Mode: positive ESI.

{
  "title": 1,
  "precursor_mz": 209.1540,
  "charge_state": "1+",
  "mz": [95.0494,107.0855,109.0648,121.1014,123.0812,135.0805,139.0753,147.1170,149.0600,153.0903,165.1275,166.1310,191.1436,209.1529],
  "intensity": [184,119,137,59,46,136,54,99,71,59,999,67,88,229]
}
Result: Composition C13H21O2+; not identified further. It comes off at 3.8 min.
Peak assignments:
- 209.1529 = C13H21O2+ (precursor)
- 191.1436 = C13H19O+ (loss of H2O)
- 165.1275 = C11H17O+ (loss of C2H4O)
- 153.0903 = C9H13O2+ (loss of C4H8)
- 147.1170 = C11H15+ (loss of C2H6O2)
- 139.0753 = C8H11O2+ (loss of C5H10)
- 135.0805 = C9H11O+ (loss of C4H10O)
- 123.0812 = C8H11O+ (loss of C5H10O)
- 121.1014 = C9H13+ (loss of C4H8O2)
- 109.0648 = C7H9O+
- 107.0855 = C8H11+
- 95.0494 = C6H7O+

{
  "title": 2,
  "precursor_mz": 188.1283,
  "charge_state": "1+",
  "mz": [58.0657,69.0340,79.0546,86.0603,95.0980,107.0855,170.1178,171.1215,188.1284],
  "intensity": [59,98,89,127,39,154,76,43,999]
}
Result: Composition C9H18NO3+; not identified further. It comes off at 1.2 min.
Peak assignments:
- 188.1284 = C9H18NO3+ (precursor)
- 170.1178 = C9H16NO2+ (loss of H2O)
- 107.0855 = C8H11+ (loss of CH7NO3)
- 86.0603 = C4H8NO+
- 79.0546 = C6H7+
- 69.0340 = C4H5O+
- 58.0657 = C3H8N+

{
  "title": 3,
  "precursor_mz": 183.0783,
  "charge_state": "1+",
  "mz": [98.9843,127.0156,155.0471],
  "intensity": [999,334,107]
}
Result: C6H15O4P, seen as [M+H]+; assigned to Triethyl phosphate, CCOP(=O)(OCC)OCC. Class: Organic phosphoric acids and derivatives. It comes off at 3.3 min.
Peak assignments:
- 155.0471 = C4H12O4P+ (loss of C2H4)
- 127.0156 = C2H8O4P+ (loss of C4H8)
- 98.9843 = H4O4P+ (loss of C6H12)
Ranked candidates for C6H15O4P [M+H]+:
- 98% Triethyl phosphate, CCOP(=O)(OCC)OCC
- 2% not listed

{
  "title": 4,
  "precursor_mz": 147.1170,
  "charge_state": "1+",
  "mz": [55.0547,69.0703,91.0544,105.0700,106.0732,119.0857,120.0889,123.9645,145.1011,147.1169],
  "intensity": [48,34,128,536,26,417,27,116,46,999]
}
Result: Composition C11H15+; not identified further. It comes off at 3.8 min.
Peak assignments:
- 147.1169 = C11H15+ (precursor)
- 119.0857 = C9H11+ (loss of C2H4)
- 105.0700 = C8H9+ (loss of C3H6)
- 91.0544 = C7H7+ (loss of C4H8)
- 69.0703 = C5H9+ (loss of C6H6)
- 55.0547 = C4H7+ (loss of C7H8)

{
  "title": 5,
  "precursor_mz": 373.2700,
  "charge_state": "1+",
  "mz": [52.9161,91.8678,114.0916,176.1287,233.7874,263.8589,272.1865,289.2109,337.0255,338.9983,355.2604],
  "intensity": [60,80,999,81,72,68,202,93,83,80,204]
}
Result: Composition C19H37N2O5+; not identified further. It comes off at 3.6 min.
Peak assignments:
- 355.2604 = C19H35N2O4+ (loss of H2O)
- 272.1865 = C14H26NO4+
- 176.1287 = C8H18NO3+
- 114.0916 = C6H12NO+

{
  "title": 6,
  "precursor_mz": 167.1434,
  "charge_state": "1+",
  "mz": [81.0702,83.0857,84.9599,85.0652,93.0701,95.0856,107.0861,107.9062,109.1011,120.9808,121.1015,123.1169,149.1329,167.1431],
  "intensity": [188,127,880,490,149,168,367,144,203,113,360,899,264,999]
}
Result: Composition C11H19O+; not identified further. It comes off at 4.2 min.
Peak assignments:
- 167.1431 = C11H19O+ (precursor)
- 149.1329 = C11H17+ (loss of H2O)
- 123.1169 = C9H15+ (loss of C2H4O)
- 121.1015 = C9H13+ (loss of C2H6O)
- 109.1011 = C8H13+ (loss of C3H6O)
- 107.0861 = C8H11+ (loss of C3H8O)
- 95.0856 = C7H11+ (loss of C4H8O)
- 93.0701 = C7H9+ (loss of C4H10O)
- 85.0652 = C5H9O+ (loss of C6H10)
- 83.0857 = C6H11+ (loss of C5H8O)
- 81.0702 = C6H9+ (loss of C5H10O)
Ranked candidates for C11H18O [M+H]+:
- 24% 2,6,6-Trimethyl-1-cyclohexene-1-acetaldehyde, CC1=C(CC=O)C(C)(C)CCC1
- 76% not listed

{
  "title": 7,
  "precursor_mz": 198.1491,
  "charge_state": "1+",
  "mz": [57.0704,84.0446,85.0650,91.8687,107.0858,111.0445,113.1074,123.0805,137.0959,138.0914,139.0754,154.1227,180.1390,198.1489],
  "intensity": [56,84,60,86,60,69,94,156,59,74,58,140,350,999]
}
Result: Composition C11H20NO2+; not identified further. It comes off at 3.4 min.
Peak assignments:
- 198.1489 = C11H20NO2+ (precursor)
- 180.1390 = C11H18NO+ (loss of H2O)
- 154.1227 = C9H16NO+ (loss of C2H4O)
- 139.0754 = C8H11O2+ (loss of C3H9N)
- 138.0914 = C8H12NO+ (loss of C3H8O)
- 137.0959 = C9H13O+ (loss of C2H7NO)
- 123.0805 = C8H11O+ (loss of C3H9NO)
- 111.0445 = C6H7O2+ (loss of C5H13N)
- 107.0858 = C8H11+ (loss of C3H9NO2)
- 85.0650 = C5H9O+
- 84.0446 = C4H6NO+
- 57.0704 = C4H9+

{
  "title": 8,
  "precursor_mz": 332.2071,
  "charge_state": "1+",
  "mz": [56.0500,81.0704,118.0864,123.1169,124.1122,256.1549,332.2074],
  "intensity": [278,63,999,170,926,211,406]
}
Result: Best ion formula, uncertain: C16H30NO6+. It comes off at 3.7 min.
Peak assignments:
- 332.2074 = C16H30NO6+ (precursor)
- 256.1549 = C13H22NO4+ (loss of C3H8O2)
- 124.1122 = C8H14N+
- 123.1169 = C9H15+
- 118.0864 = C5H12NO2+
- 81.0704 = C6H9+
- 56.0500 = C3H6N+

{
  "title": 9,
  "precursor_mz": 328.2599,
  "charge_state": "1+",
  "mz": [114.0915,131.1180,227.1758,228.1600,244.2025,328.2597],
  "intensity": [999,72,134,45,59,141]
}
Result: Likely formula C17H33N3O3 ([M+H]+, ion C17H34N3O3+). Class: Fatty Acyls. It comes off at 3.1 min.
Peak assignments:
- 328.2597 = C17H34N3O3+ (precursor)
- 244.2025 = C12H26N3O2+ (loss of C5H8O)
- 228.1600 = C12H22NO3+
- 227.1758 = C12H23N2O2+
- 131.1180 = C6H15N2O+
- 114.0915 = C6H12NO+
Ranked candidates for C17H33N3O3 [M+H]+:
- 15% CCCCC(=O)NCCCCCC(=O)NCCCCCC(N)=O (in silico)
- 85% not listed

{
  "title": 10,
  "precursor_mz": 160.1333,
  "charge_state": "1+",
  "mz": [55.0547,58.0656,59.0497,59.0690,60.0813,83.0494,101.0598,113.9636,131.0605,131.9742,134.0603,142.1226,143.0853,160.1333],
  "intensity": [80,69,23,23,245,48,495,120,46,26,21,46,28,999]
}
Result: Composition C8H18NO2+; not identified further. It comes off at 0.3 min.
Peak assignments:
- 160.1333 = C8H18NO2+ (precursor)
- 142.1226 = C8H16NO+ (loss of H2O)
- 101.0598 = C5H9O2+ (loss of C3H9N)
- 83.0494 = C5H7O+ (loss of C3H11NO)
- 60.0813 = C3H10N+
- 59.0497 = C3H7O+
- 58.0656 = C3H8N+
- 55.0547 = C4H7+

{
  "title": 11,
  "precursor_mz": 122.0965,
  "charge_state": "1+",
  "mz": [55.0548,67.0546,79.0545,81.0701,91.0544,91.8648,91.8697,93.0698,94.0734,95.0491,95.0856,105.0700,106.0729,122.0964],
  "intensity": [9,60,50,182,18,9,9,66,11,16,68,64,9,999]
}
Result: Composition C8H12N+; not identified further. It comes off at 4.1 min.
Peak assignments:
- 122.0964 = C8H12N+ (precursor)
- 105.0700 = C8H9+ (loss of NH3)
- 95.0856 = C7H11+ (loss of HCN)
- 93.0698 = C7H9+ (loss of CH3N)
- 91.0544 = C7H7+ (loss of CH5N)
- 81.0701 = C6H9+ (loss of C2H3N)
- 79.0545 = C6H7+ (loss of C2H5N)
- 67.0546 = C5H7+ (loss of C3H5N)
- 55.0548 = C4H7+ (loss of C4H5N)

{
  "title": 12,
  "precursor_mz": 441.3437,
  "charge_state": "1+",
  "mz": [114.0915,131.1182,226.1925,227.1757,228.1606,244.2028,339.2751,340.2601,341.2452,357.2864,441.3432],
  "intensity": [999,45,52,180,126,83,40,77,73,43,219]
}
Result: Best ion formula, uncertain: C23H45N4O4+. It comes off at 3.4 min.
Peak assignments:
- 441.3432 = C23H45N4O4+ (precursor)
- 357.2864 = C18H37N4O3+ (loss of C5H8O)
- 340.2601 = C18H34N3O3+
- 339.2751 = C18H35N4O2+
- 244.2028 = C12H26N3O2+
- 227.1757 = C12H23N2O2+
- 226.1925 = C12H24N3O+
- 131.1182 = C6H15N2O+
- 114.0915 = C6H12NO+

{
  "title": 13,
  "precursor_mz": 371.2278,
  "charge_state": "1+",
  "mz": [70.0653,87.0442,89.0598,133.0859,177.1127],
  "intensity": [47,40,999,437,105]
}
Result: C16H34O9, seen as [M+H]+; assigned to Octaethylene glycol, OCCOCCOCCOCCOCCOCCOCCOCCO. Class: Organooxygen compounds. It comes off at 2.5 min.
Peak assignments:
- 177.1127 = C8H17O4+ from *CCOCCOCCOCCO
- 133.0859 = C6H13O3+ from *CCOCCOCCO
- 89.0598 = C4H9O2+ from *CCOCCO
- 87.0442 = C4H7O2+
Ranked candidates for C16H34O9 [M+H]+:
- 91% Octaethylene glycol, OCCOCCOCCOCCOCCOCCOCCOCCO
- 9% not listed

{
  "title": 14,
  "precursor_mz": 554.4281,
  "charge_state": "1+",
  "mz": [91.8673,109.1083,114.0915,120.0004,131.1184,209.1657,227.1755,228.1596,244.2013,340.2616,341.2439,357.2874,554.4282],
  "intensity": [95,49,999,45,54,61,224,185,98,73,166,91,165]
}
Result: Likely formula C29H55N5O5 ([M+H]+, ion C29H56N5O5+). It comes off at 3.5 min.
Peak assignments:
- 554.4282 = C29H56N5O5+ (precursor)
- 341.2439 = C18H33N2O4+
- 244.2013 = C12H26N3O2+
- 228.1596 = C12H22NO3+
- 227.1755 = C12H23N2O2+
- 209.1657 = C12H21N2O+
- 131.1184 = C6H15N2O+
- 114.0915 = C6H12NO+

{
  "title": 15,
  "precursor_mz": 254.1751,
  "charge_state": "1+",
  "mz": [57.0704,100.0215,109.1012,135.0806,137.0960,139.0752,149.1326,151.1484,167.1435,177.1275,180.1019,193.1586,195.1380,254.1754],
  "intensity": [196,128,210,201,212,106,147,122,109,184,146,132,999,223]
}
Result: Composition C14H24NO3+; not identified further. It comes off at 4.1 min.
Peak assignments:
- 254.1754 = C14H24NO3+ (precursor)
- 195.1380 = C12H19O2+ (loss of C2H5NO)
- 193.1586 = C13H21O+ (loss of CH3NO2)
- 180.1019 = C10H14NO2+ (loss of C4H10O)
- 177.1275 = C12H17O+ (loss of C2H7NO2)
- 167.1435 = C11H19O+ (loss of C3H5NO2)
- 151.1484 = C11H19+
- 149.1326 = C11H17+
- 139.0752 = C8H11O2+
- 137.0960 = C9H13O+
- 135.0806 = C9H11O+
- 109.1012 = C8H13+
- 57.0704 = C4H9+

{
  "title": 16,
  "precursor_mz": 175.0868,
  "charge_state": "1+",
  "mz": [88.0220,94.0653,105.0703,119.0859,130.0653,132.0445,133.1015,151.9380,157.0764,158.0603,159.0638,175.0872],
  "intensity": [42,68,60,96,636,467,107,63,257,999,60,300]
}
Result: Composition C10H11N2O+; not identified further. It comes off at 3.5 min.
Peak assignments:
- 175.0872 = C10H11N2O+ (precursor)
- 158.0603 = C10H8NO+ (loss of NH3)
- 157.0764 = C10H9N2+ (loss of H2O)
- 132.0445 = C8H6NO+ (loss of C2H5N)
- 130.0653 = C9H8N+ (loss of CH3NO)
- 119.0859 = C9H11+ (loss of CN2O)
- 105.0703 = C8H9+ (loss of C2H2N2O)
- 94.0653 = C6H8N+ (loss of C4H3NO)

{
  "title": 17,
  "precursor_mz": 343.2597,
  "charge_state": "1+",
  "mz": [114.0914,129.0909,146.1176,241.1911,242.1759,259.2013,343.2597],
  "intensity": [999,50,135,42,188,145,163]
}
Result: Likely formula C18H34N2O4 ([M+H]+, ion C18H35N2O4+). It comes off at 4.1 min.
Peak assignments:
- 343.2597 = C18H35N2O4+ (precursor)
- 259.2013 = C13H27N2O3+ (loss of C5H8O)
- 242.1759 = C13H24NO3+
- 241.1911 = C13H25N2O2+
- 146.1176 = C7H16NO2+
- 129.0909 = C7H13O2+
- 114.0914 = C6H12NO+

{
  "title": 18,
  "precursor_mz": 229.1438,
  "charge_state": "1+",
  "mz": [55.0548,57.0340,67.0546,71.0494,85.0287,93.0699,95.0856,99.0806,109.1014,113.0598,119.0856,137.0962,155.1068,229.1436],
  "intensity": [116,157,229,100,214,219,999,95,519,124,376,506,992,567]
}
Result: Likely formula C12H20O4 ([M+H]+, ion C12H21O4+). It comes off at 3.7 min.
Peak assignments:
- 229.1436 = C12H21O4+ (precursor)
- 155.1068 = C9H15O2+ (loss of C3H6O2)
- 137.0962 = C9H13O+ (loss of C3H8O3)
- 119.0856 = C9H11+
- 113.0598 = C6H9O2+
- 109.1014 = C8H13+
- 99.0806 = C6H11O+
- 95.0856 = C7H11+
- 93.0699 = C7H9+
- 85.0287 = C4H5O2+
- 71.0494 = C4H7O+
- 67.0546 = C5H7+
- 57.0340 = C3H5O+
- 55.0548 = C4H7+

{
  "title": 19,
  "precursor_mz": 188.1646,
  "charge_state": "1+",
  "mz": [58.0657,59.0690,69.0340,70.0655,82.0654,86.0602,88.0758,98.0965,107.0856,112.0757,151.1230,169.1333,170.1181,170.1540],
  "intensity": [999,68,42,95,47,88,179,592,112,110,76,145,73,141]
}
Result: Composition C10H22NO2+; not identified further. It comes off at 0.4 min.
Peak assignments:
- 170.1540 = C10H20NO+ (loss of H2O)
- 107.0856 = C8H11+ (loss of C2H11NO2)
- 98.0965 = C6H12N+ (loss of C4H10O2)
- 88.0758 = C4H10NO+
- 86.0602 = C4H8NO+
- 82.0654 = C5H8N+
- 70.0655 = C4H8N+
- 69.0340 = C4H5O+
- 58.0657 = C3H8N+

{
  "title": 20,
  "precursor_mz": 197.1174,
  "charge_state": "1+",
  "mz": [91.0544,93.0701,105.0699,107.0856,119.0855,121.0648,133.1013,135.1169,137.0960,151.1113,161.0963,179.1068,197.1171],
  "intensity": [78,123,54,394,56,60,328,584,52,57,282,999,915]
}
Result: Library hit: Loliolide; C11H16O3; [M+H]+; C1(C)(C)CC(O)CC2(C)OC(=O)C=C12. It comes off at 3.0 min.
Peak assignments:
- 197.1171 = C11H17O3+ (precursor)
- 179.1068 = C11H15O2+ (loss of H2O)
- 161.0963 = C11H13O+ (loss of 2 H2O)
- 151.1113 = C10H15O+ (loss of CH2O2)
- 137.0960 = C9H13O+ (loss of C2H4O2)
- 135.1169 = C10H15+ (loss of CH2O3)
- 133.1013 = C10H13+ (loss of CH2O2 + H2O)
- 121.0648 = C8H9O+ (loss of C3H8O2)
- 119.0855 = C9H11+ (loss of C2H6O3)
- 107.0856 = C8H11+ (loss of C3H6O3)
- 105.0699 = C8H9+ (loss of C3H8O3)
- 93.0701 = C7H9+
- 91.0544 = C7H7+

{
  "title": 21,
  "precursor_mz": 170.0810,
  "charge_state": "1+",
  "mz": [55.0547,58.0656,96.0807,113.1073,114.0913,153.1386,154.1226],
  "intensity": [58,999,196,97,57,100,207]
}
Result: Composition C8H12NO3+; not identified further. It comes off at 0.4 min.
Peak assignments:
- 114.0913 = C6H12NO+ (loss of C2O2)
- 96.0807 = C6H10N+ (loss of C2H2O3)
- 58.0656 = C3H8N+
- 55.0547 = C4H7+

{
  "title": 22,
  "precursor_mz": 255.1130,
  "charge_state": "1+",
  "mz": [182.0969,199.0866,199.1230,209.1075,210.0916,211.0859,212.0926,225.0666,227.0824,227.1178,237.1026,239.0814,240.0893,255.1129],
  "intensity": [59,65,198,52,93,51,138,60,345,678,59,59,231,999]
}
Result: Likely formula C15H14N2O2 ([M+H]+, ion C15H15N2O2+). It comes off at 3.9 min.
Peak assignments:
- 255.1129 = C15H15N2O2+ (precursor)
- 240.0893 = C14H12N2O2+•
- 239.0814 = C14H11N2O2+ (loss of CH4)
- 237.1026 = C15H13N2O+ (loss of H2O)
- 227.1178 = C14H15N2O+ (loss of CO)
- 227.0824 = C13H11N2O2+ (loss of C2H4)
- 225.0666 = C13H9N2O2+ (loss of C2H6)
- 211.0859 = C13H11N2O+ (loss of C2H4O)
- 210.0916 = C14H12NO+ (loss of CH3NO)
- 209.1075 = C14H13N2+ (loss of CH2O2)
- 199.1230 = C13H15N2+ (loss of C2O2)
- 199.0866 = C12H11N2O+ (loss of C3H4O)
- 182.0969 = C13H12N+ (loss of C2H3NO2)

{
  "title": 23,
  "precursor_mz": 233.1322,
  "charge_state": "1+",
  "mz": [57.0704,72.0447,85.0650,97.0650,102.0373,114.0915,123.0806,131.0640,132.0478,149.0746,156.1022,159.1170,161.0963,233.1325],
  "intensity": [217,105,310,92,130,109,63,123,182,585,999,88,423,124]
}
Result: Likely formula C10H20N2O2S ([M+H]+, ion C10H21N2O2S+). Class: Carboxylic acids and derivatives. It comes off at 3.8 min.
Peak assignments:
- 233.1325 = C10H21N2O2S+ (precursor)
- 156.1022 = C8H14NO2+ (loss of C2H7NS)
- 149.0746 = C5H13N2OS+ (loss of C5H8O)
- 132.0478 = C5H10NOS+
- 131.0640 = C5H11N2S+
- 123.0806 = C8H11O+
- 114.0915 = C6H12NO+
- 102.0373 = C4H8NS+
- 97.0650 = C6H9O+
- 85.0650 = C5H9O+
- 72.0447 = C3H6NO+
- 57.0704 = C4H9+
Ranked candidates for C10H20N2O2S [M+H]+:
- 15% CCC(C)C(=O)NCCC(=O)NCCS (in silico)
- 85% not listed

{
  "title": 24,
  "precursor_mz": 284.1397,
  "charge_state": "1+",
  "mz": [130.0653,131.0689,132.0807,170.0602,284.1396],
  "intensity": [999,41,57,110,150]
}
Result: [M+H]+ of cyclo(L-Trp-L-Pro) (C16H17N3O2); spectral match. C1CCN2C(=O)C(Cc3c[nH]c4ccccc34)NC(=O)C12. It comes off at 3.1 min.
Peak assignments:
- 284.1396 = C16H18N3O2+ (precursor)
- 170.0602 = C11H8NO+
- 132.0807 = C9H10N+ from *Cc1c[nH]c2ccccc12
- 130.0653 = C9H8N+ indolylmethyl (quinolinium)

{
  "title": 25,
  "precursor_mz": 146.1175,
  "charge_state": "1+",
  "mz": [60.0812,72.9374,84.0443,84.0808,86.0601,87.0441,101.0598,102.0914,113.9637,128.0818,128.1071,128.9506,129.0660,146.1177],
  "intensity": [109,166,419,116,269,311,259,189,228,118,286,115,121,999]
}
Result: Composition C7H16NO2+; not identified further. It comes off at 0.3 min.
Peak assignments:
- 146.1177 = C7H16NO2+ (precursor)
- 128.1071 = C7H14NO+ (loss of H2O)
- 102.0914 = C5H12NO+ (loss of C2H4O)
- 101.0598 = C5H9O2+ (loss of C2H7N)
- 87.0441 = C4H7O2+ (loss of C3H9N)
- 86.0601 = C4H8NO+ (loss of C3H8O)
- 84.0808 = C5H10N+ (loss of C2H6O2)
- 84.0443 = C4H6NO+ (loss of C3H10O)
- 60.0812 = C3H10N+ (loss of C4H6O2)

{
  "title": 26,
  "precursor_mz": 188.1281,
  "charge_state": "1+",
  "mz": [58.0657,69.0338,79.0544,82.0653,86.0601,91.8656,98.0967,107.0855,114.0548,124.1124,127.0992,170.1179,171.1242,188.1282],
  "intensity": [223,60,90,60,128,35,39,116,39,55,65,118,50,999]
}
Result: Composition C9H18NO3+; not identified further. It comes off at 0.6 min.
Peak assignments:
- 188.1282 = C9H18NO3+ (precursor)
- 170.1179 = C9H16NO2+ (loss of H2O)
- 124.1124 = C8H14N+ (loss of CH2O2 + H2O)
- 114.0548 = C5H8NO2+ (loss of C4H10O)
- 107.0855 = C8H11+ (loss of CH7NO3)
- 98.0967 = C6H12N+ (loss of C3H6O3)
- 86.0601 = C4H8NO+
- 82.0653 = C5H8N+
- 79.0544 = C6H7+
- 69.0338 = C4H5O+
- 58.0657 = C3H8N+

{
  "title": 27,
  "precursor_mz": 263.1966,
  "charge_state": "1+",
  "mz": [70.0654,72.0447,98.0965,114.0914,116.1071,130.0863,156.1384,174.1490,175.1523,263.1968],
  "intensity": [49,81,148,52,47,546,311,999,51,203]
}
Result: Likely formula C12H26N2O4 ([M+H]+, ion C12H27N2O4+). It comes off at 0.5 min.
Peak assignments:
- 263.1968 = C12H27N2O4+ (precursor)
- 174.1490 = C9H20NO2+ (loss of C3H7NO2)
- 156.1384 = C9H18NO+
- 130.0863 = C6H12NO2+
- 116.1071 = C6H14NO+
- 114.0914 = C6H12NO+
- 98.0965 = C6H12N+
- 72.0447 = C3H6NO+
- 70.0654 = C4H8N+

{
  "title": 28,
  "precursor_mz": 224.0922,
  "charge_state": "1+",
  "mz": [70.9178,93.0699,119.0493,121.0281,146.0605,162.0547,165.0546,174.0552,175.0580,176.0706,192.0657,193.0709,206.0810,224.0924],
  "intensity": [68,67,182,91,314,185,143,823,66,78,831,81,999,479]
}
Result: Likely formula C11H13NO4 ([M+H]+, ion C11H14NO4+). It comes off at 2.9 min.
Peak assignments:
- 224.0924 = C11H14NO4+ (precursor)
- 206.0810 = C11H12NO3+ (loss of H2O)
- 192.0657 = C10H10NO3+ (loss of CH4O)
- 176.0706 = C10H10NO2+ (loss of CH4O2)
- 174.0552 = C10H8NO2+ (loss of CH6O2)
- 165.0546 = C9H9O3+ (loss of C2H5NO)
- 162.0547 = C9H8NO2+ (loss of C2H6O2)
- 146.0605 = C9H8NO+ (loss of C2H6O3)
- 121.0281 = C7H5O2+
- 119.0493 = C8H7O+
- 93.0699 = C7H9+
Ranked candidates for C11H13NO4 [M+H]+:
- 23% COC(=O)C1=CNC2OCC3(O)C=CC1C23
- 9% COC(=O)C(CO)N=Cc1ccc(O)cc1
- 5% COC(=O)C(CO)N=Cc1ccccc1O
- 63% not listed

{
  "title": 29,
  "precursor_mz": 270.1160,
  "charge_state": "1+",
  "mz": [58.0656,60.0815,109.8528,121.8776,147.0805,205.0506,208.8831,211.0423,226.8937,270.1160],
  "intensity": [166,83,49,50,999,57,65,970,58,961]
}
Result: Composition C13H20NO3S+; not identified further. It comes off at 0.5 min.
Peak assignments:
- 270.1160 = C13H20NO3S+ (precursor)
- 211.0423 = C10H11O3S+ (loss of C3H9N)
- 147.0805 = C10H11O+
- 60.0815 = C3H10N+
- 58.0656 = C3H8N+

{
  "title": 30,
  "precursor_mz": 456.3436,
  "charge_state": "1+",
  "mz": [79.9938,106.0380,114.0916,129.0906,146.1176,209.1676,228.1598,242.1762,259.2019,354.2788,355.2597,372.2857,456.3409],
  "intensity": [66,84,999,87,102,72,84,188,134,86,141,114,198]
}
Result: Likely formula C24H45N3O5 ([M+H]+, ion C24H46N3O5+). It comes off at 4.1 min.
Peak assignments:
- 456.3409 = C24H46N3O5+ (precursor)
- 372.2857 = C19H38N3O4+ (loss of C5H8O)
- 355.2597 = C19H35N2O4+
- 259.2019 = C13H27N2O3+
- 242.1762 = C13H24NO3+
- 228.1598 = C12H22NO3+
- 146.1176 = C7H16NO2+
- 129.0906 = C7H13O2+
- 114.0916 = C6H12NO+

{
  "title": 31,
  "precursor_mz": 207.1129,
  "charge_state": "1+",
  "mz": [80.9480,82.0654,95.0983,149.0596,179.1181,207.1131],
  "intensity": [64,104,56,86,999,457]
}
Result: Composition C11H15N2O2+; not identified further. It comes off at 2.3 min.
Peak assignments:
- 207.1131 = C11H15N2O2+ (precursor)
- 179.1181 = C10H15N2O+ (loss of CO)
- 149.0596 = C9H9O2+ (loss of C2H6N2)
- 82.0654 = C5H8N+

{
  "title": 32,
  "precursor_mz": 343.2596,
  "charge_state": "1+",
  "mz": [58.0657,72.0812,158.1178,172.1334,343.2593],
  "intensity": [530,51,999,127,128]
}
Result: Ion C18H35N2O4+; neutral C18H34N2O4, RDBE 3; structure open. It comes off at 3.0 min.
Peak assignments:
- 343.2593 = C18H35N2O4+ (precursor)
- 172.1334 = C9H18NO2+
- 158.1178 = C8H16NO2+
- 72.0812 = C4H10N+
- 58.0657 = C3H8N+

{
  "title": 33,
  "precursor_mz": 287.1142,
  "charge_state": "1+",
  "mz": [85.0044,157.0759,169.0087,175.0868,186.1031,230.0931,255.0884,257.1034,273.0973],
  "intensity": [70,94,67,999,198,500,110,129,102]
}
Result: Likely formula C14H14N4O3 ([M+H]+, ion C14H15N4O3+). Class: Pteridines and derivatives. It comes off at 3.2 min.
Peak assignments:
- 257.1034 = C13H13N4O2+ (loss of CH2O)
- 255.0884 = C13H11N4O2+ (loss of CH4O)
- 230.0931 = C12H12N3O2+ (loss of C2H3NO)
- 186.1031 = C11H12N3+
- 175.0868 = C10H11N2O+
- 157.0759 = C10H9N2+
Ranked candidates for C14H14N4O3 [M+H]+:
- 32% 10-(methoxymethyl)-7,8-dimethylbenzo[g]pteridine-2,4-dione, COCn1c2nc(=O)[nH]c(=O)c-2nc2cc(C)c(C)cc21
- 8% 10-(2-hydroxyethyl)-7,8-dimethylbenzo[g]pteridine-2,4-dione, Cc1cc2nc3c(=O)[nH]c(=O)nc-3n(CCO)c2cc1C
- 4% COCn1c(=O)nc(O)c2nc3cc(C)c(C)cc3nc21 (in silico)
- 3% Cc1cc2c(cc1C)[n+]([O-])c1c(=O)n(C)c(=O)nc-1n2C
- 53% not listed

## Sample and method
Sample origin: Pseudomonas psychrophila
MS platform: Q Exactive
Study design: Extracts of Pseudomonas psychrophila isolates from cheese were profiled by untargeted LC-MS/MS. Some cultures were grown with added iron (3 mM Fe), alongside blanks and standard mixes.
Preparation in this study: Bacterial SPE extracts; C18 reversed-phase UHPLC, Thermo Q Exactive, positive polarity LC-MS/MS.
Method: C18 RP, positive, Q Exactive
Dose: 3 mM
Treatment: 3 mM iron added
Study: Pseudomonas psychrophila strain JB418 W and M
